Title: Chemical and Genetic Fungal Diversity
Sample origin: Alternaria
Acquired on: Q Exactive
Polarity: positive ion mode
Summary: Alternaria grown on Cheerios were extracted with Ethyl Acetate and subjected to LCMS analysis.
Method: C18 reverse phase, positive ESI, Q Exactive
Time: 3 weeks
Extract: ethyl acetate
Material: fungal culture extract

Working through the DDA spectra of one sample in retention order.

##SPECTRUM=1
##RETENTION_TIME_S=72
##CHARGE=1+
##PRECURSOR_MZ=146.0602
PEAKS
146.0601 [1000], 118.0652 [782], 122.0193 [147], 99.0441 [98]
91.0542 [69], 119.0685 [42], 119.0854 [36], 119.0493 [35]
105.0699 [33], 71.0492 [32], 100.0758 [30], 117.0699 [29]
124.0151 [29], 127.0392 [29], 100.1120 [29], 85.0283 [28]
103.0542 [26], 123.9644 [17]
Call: Composition C9H8NO+; not identified further. Likely class: Indoles and derivatives.
Peak assignments: m/z 146.0601 C9H8NO+ (precursor); m/z 119.0493 C8H7O+ (HCN lost); m/z 118.0652 C8H8N+ (CO lost); m/z 91.0542 C7H7+ (C2HNO lost)

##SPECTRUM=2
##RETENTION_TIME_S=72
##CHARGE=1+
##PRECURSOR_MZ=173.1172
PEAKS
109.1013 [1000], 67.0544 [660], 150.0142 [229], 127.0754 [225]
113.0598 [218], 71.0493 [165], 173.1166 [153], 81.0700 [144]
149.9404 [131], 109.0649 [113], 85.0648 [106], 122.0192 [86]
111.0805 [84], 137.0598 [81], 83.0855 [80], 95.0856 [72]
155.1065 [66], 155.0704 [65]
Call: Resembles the [M+H]+ spectrum of FA 9:2 (m/z 155.1067); the precursor differs by +H2O. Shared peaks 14, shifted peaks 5. That gives C9H17O3+. The link is tentative.
Peak assignments: m/z 173.1166 C9H17O3+ (precursor); m/z 155.1065 C9H15O2+ (H2O lost); m/z 127.0754 C7H11O2+ (C2H6O lost); m/z 113.0598 C6H9O2+ (C3H8O lost); m/z 111.0805 C7H11O+ (C2H6O2 lost); m/z 109.1013 C8H13+ (CH2O2 + H2O lost); m/z 109.0649 C7H9O+ (C2H8O2 lost); m/z 95.0856 C7H11+ (C2H6O3 lost); m/z 85.0648 C5H9O+ (C4H8O2 lost); m/z 83.0855 C6H11+ (C3H6O3 lost); m/z 81.0700 C6H9+ (C3H8O3 lost); m/z 71.0493 C4H7O+ (C5H10O2 lost); m/z 67.0544 C5H7+ (C4H10O3 lost)

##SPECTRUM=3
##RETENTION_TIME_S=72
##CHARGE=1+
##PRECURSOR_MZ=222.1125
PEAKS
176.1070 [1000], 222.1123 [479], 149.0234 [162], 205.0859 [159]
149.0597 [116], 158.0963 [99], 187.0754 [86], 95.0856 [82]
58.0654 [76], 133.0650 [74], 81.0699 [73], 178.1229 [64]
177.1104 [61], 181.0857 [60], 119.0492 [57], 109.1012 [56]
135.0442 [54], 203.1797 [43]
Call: Composition C12H16NO3+; not identified further.
Peak assignments: m/z 222.1123 C12H16NO3+ (precursor); m/z 205.0859 C12H13O3+ (NH3 lost); m/z 187.0754 C12H11O2+ (H2O + NH3 lost); m/z 181.0857 C10H13O3+ (C2H3N lost); m/z 178.1229 C11H16NO+ (CO2 lost); m/z 176.1070 C11H14NO+ (CH2O2 lost); m/z 158.0963 C11H12N+ (CH2O2 + H2O lost); m/z 149.0597 C9H9O2+ (C3H7NO lost); m/z 149.0234 C8H5O3+ (C4H11N lost); m/z 135.0442 C8H7O2+ (C4H9NO lost); m/z 133.0650 C9H9O+ (C3H7NO2 lost); m/z 119.0492 C8H7O+ (C4H9NO2 lost); m/z 109.1012 C8H13+ (C4H3NO3 lost); m/z 95.0856 C7H11+ (C5H5NO3 lost); m/z 81.0699 C6H9+ (C6H7NO3 lost)

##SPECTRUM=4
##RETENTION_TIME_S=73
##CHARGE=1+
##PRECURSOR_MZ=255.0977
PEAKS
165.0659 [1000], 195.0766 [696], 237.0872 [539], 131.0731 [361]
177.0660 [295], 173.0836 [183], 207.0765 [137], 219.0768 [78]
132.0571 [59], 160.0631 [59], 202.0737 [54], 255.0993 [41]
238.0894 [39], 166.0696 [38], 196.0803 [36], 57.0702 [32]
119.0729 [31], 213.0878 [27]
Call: Composition C11H15N2O5+; not identified further. Likely class: Benzene and substituted derivatives.
Peak assignments: m/z 255.0993 C11H15N2O5+ (precursor); m/z 237.0872 C11H13N2O4+ (H2O lost); m/z 219.0768 C11H11N2O3+ (2 H2O lost); m/z 207.0765 C10H11N2O3+ (CH4O2 lost); m/z 195.0766 C9H11N2O3+ (C2H4O2 lost); m/z 177.0660 C9H9N2O2+ (C2H6O3 lost); m/z 165.0659 C8H9N2O2+ (C3H6O3 lost); m/z 131.0731 C9H9N+•

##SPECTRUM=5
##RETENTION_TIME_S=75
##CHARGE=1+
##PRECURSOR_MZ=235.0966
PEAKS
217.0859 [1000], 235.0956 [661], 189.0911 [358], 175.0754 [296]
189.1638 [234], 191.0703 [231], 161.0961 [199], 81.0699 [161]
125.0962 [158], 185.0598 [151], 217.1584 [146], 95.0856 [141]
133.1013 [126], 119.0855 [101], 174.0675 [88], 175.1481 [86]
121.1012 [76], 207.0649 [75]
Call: C13H15O4+; most likely C13H14O4 as [M+H]+. No structure assigned.
Peak assignments: m/z 235.0956 C13H15O4+ (precursor); m/z 217.0859 C13H13O3+ (H2O lost); m/z 207.0649 C11H11O4+ (C2H4 lost); m/z 191.0703 C11H11O3+ (C2H4O lost); m/z 189.0911 C12H13O2+ (CH2O2 lost); m/z 185.0598 C12H9O2+ (CH6O2 lost); m/z 175.0754 C11H11O2+ (C2H4O2 lost); m/z 161.0961 C11H13O+ (C2H2O3 lost); m/z 133.1013 C10H13+ (C3H2O4 lost); m/z 121.1012 C9H13+ (C4H2O4 lost); m/z 119.0855 C9H11+ (C4H4O4 lost); m/z 95.0856 C7H11+ (C6H4O4 lost); m/z 81.0699 C6H9+ (C7H6O4 lost)
